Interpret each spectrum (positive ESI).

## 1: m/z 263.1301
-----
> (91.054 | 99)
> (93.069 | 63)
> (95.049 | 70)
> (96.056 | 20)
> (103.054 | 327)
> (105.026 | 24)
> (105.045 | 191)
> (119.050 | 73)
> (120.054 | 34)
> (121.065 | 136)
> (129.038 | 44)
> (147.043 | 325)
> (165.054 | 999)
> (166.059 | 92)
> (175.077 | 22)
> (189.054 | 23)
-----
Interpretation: Ion formula C15H19O4+; adduct and structure open. Confidence 0.96. Retention time: 2.1 min.
Peak assignments: 91.054 = C7H7+; 93.069 = C7H9+; 95.049 = C6H7O+; 103.054 = C8H7+; 119.050 = C8H7O+; 121.065 = C8H9O+; 147.043 = C9H7O2+; 165.054 = C9H9O3+ (loss of C6H10O)

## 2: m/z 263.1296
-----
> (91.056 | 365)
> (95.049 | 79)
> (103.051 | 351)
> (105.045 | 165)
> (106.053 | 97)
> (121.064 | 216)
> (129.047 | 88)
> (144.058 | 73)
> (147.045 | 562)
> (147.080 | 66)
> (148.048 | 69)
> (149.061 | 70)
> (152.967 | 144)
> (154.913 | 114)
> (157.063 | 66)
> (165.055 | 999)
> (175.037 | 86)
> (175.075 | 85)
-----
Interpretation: Ion formula C15H19O4+; adduct and structure open. Confidence 0.96. Retention time: 2.3 min.
Peak assignments: 91.056 = C7H7+; 95.049 = C6H7O+; 121.064 = C8H9O+; 147.045 = C9H7O2+; 147.080 = C10H11O+; 149.061 = C9H9O2+; 157.063 = C11H9O+; 165.055 = C9H9O3+ (loss of C6H10O); 175.037 = C10H7O3+ (loss of C5H12O); 175.075 = C11H11O2+ (loss of C4H8O2)

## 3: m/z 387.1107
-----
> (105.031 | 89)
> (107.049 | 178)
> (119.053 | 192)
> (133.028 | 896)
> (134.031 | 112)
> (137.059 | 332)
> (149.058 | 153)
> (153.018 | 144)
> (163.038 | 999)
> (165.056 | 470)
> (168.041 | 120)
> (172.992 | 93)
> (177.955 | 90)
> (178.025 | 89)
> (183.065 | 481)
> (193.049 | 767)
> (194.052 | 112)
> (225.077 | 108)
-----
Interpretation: Ion formula C20H19O8+; adduct and structure open. Confidence 0.99. Retention time: 2.4 min.
Peak assignments: 107.049 = C7H7O+; 133.028 = C8H5O2+; 137.059 = C8H9O2+; 153.018 = C7H5O4+; 163.038 = C9H7O3+; 165.056 = C9H9O3+; 183.065 = C9H11O4+; 193.049 = C10H9O4+; 225.077 = C11H13O5+

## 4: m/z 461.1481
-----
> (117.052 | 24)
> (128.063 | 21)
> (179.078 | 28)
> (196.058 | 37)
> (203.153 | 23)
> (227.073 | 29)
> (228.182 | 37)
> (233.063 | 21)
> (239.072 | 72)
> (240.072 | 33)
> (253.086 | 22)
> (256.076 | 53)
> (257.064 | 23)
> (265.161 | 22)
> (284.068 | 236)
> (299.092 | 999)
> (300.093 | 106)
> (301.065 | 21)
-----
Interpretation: Likely formula C23H24O10 ([M+H]+, ion C23H25O10+). Likely class: Isoflavonoids. Confidence 0.91. Retention time: 2.5 min.
Chance of each structure for C23H24O10 [M+H]+: 6,4'-Dimethoxyisoflavone-7-glucoside, COc1ccc(-c2coc3cc(OC4OC(CO)C(O)C(O)C4O)c(OC)cc3c2=O)cc1, p=10%; none of these, p=90%
Peak assignments: 239.072 = C15H11O3+; 299.092 = C17H15O5+

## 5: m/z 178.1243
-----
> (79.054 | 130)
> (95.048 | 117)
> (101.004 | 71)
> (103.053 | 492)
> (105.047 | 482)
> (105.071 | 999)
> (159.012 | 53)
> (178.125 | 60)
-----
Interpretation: Ion formula C11H16NO+; adduct and structure open. Likely class: Benzene and substituted derivatives. Confidence 1.00. Retention time: 2.5 min.
Peak assignments: 79.054 = C6H7+ (loss of C5H9NO); 95.048 = C6H7O+ (loss of C5H9N); 103.053 = C8H7+ (loss of C3H9NO); 105.071 = C8H9+ (loss of C3H7NO); 178.125 = precursor

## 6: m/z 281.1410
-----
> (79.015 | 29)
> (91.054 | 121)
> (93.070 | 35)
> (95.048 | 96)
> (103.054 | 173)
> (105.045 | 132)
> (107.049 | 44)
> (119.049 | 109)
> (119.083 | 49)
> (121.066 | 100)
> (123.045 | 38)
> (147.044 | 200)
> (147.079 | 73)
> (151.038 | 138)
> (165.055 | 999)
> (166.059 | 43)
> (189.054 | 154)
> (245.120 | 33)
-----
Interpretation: Ion formula C15H21O5+; adduct and structure open. Confidence 0.99. Retention time: 2.8 min.
Chance of each structure for C15H22O6 [M+H-H2O]+: 11,12-dihydroxysydonic acid, CC(O)(CO)CCCC(C)(O)c1ccc(C(=O)O)cc1O, p=22%; none of these, p=78%
Peak assignments: 91.054 = C7H7+; 95.048 = C6H7O+; 103.054 = C8H7+; 119.049 = C8H7O+; 121.066 = C8H9O+; 147.044 = C9H7O2+; 147.079 = C10H11O+; 151.038 = C8H7O3+; 165.055 = C9H9O3+

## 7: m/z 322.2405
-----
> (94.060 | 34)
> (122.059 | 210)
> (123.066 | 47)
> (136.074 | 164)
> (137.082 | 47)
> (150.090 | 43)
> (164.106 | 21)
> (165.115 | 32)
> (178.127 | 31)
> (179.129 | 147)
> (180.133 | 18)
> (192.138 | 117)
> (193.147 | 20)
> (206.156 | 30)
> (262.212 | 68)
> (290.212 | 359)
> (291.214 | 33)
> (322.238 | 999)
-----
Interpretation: Likely formula C19H31NO3 ([M+H]+, ion C19H32NO3+). Confidence 0.92. Retention time: 2.9 min.
Chance of each structure for C19H31NO3 [M+H]+: methyl 12-(5-hydroxy-6-methyl-2-pyridinyl)dodecanoate, COC(=O)CCCCCCCCCCCc1ccc(O)c(C)n1, p=26%; none of these, p=74%
Peak assignments: 122.059 = C7H8NO+; 136.074 = C8H10NO+; 150.090 = C9H12NO+; 164.106 = C10H14NO+; 192.138 = C12H18NO+; 206.156 = C13H20NO+; 290.212 = C18H28NO2+ (loss of CH4O); 322.238 = precursor

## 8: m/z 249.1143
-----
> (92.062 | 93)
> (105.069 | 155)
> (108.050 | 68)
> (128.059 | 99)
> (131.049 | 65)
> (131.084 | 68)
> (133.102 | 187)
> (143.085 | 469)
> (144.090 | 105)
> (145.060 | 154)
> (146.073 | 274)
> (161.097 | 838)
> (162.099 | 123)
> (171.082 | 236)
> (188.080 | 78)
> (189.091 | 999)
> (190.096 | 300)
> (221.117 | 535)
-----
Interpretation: Ion formula C14H17O4+; adduct and structure open. Confidence 1.00. Retention time: 3.1 min.
Peak assignments: 105.069 = C8H9+; 131.049 = C9H7O+; 131.084 = C10H11+; 133.102 = C10H13+; 143.085 = C11H11+; 161.097 = C11H13O+ (loss of C3H4O3); 171.082 = C12H11O+ (loss of C2H6O3); 189.091 = C12H13O2+ (loss of C2H4O2); 221.117 = C13H17O3+ (loss of CO)

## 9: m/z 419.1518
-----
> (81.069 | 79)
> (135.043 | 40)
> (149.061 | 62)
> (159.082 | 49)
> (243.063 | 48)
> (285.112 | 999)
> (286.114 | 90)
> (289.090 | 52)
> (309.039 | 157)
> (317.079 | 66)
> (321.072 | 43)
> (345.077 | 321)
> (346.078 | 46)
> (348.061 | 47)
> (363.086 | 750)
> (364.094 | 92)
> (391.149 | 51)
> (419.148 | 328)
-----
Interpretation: Ion formula C25H23O6+; adduct and structure open. Confidence 0.96. Retention time: 4.0 min.
Peak assignments: 81.069 = C6H9+; 135.043 = C8H7O2+; 149.061 = C9H9O2+; 159.082 = C11H11O+; 243.063 = C14H11O4+; 285.112 = C17H17O4+; 309.039 = C17H9O6+; 317.079 = C20H13O4+; 345.077 = C21H13O5+ (loss of C4H10O); 363.086 = C21H15O6+ (loss of C4H8); 419.148 = precursor

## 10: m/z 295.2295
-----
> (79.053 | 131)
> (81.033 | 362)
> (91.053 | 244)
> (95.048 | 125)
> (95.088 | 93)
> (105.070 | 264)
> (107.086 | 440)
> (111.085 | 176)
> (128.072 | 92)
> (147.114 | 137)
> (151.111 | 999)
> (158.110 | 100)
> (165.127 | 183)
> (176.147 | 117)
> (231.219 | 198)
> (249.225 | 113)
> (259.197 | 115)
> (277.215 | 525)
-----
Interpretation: Ion formula C18H31O3+; adduct and structure open. Confidence 0.97. Retention time: 4.0 min.
Peak assignments: 79.053 = C6H7+; 81.033 = C5H5O+; 91.053 = C7H7+; 95.048 = C6H7O+; 105.070 = C8H9+; 107.086 = C8H11+; 151.111 = C10H15O+; 165.127 = C11H17O+; 277.215 = C18H29O2+ (loss of H2O)

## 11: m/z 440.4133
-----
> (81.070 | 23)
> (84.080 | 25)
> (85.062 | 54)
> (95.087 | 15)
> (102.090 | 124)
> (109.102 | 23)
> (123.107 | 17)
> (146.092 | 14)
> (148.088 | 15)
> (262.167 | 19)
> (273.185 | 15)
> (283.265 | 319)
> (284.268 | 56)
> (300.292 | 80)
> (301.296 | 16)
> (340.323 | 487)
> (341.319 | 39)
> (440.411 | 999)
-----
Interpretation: Likely formula C27H53NO3 ([M+H]+, ion C27H54NO3+). Confidence 0.93. Retention time: 4.1 min.
Chance of each structure for C27H53NO3 [M+H]+: CCCCCCCCCCCCCCCC(=O)OCCN1C(C)(C)CC(O)CC1(C)C (in silico), p=20%; none of these, p=80%
Peak assignments: 81.070 = C6H9+; 84.080 = C5H10N+; 102.090 = C5H12NO+; 109.102 = C8H13+; 283.265 = C18H35O2+; 300.292 = C18H38NO2+; 340.323 = C21H42NO2+; 341.319 = C25H41+ (loss of C2H13NO3); 440.411 = precursor

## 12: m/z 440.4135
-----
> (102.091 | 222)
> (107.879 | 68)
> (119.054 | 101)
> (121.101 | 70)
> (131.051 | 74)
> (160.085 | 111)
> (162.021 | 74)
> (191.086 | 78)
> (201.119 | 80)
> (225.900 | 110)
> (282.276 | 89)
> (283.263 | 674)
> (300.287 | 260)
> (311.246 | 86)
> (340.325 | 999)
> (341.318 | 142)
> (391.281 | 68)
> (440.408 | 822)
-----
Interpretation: Likely formula C27H53NO3 ([M+H]+, ion C27H54NO3+). Likely class: Fatty Acyls. Confidence 0.90. Retention time: 4.1 min.
Chance of each structure for C27H53NO3 [M+H]+: CCCCCCCCCCCCCCCC(=O)OCCN1C(C)(C)CC(O)CC1(C)C (in silico), p=21%; none of these, p=79%
Peak assignments: 102.091 = C5H12NO+; 121.101 = C9H13+; 283.263 = C18H35O2+; 300.287 = C18H38NO2+; 340.325 = C21H42NO2+; 341.318 = C25H41+ (loss of C2H13NO3); 440.408 = precursor

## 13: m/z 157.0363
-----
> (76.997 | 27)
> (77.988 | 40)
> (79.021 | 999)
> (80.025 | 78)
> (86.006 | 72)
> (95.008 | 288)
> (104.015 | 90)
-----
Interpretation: Ion formula C4H13O2S2+; adduct and structure open. Confidence 0.97. Retention time: 7.9 min.
Peak assignments: 79.021 = C2H7OS+ (loss of C2H6OS)

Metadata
MS platform: Maxis II HD Bruker q-TOF
This injection: run type: standard; material: 3-hydroxy-4-(2,6,7-trihydroxy-6-methylheptan-2-yl)benzoic acid
Project: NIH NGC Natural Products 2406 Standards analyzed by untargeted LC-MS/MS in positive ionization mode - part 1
